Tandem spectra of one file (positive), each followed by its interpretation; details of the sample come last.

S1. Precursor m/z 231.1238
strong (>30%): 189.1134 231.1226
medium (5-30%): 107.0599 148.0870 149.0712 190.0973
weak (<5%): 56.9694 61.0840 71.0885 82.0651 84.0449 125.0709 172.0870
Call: Likely formula C12H14N4O ([M+H]+, ion C12H15N4O+). Confidence 0.88. Observed at 346 s.

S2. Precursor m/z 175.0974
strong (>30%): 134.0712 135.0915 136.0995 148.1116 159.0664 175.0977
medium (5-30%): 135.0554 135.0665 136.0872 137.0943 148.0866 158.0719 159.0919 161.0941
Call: Composition C9H11N4+; not identified further. Confidence 0.91. Observed at 350 s.

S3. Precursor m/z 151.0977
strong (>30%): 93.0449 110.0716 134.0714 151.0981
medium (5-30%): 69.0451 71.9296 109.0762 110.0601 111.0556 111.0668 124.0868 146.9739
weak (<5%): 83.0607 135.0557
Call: Composition C7H11N4+; not identified further. Confidence 0.99. Observed at 356 s.

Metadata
Instrument: Q Exactive
Study design: Male C57BL/6N mice were immunized with heat-killed Mycobacterium vaccae or vehicle, then kept under normal light:dark cycles or chronic disruption of rhythms, with some exposed to social defeat. Fecal metabolomes were profiled by LC-MS/MS on days -1, 48 and 62 to test effects of immunization and rhythm disruption.
Sample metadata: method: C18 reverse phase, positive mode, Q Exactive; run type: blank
Data set: ONR Primary - Stool
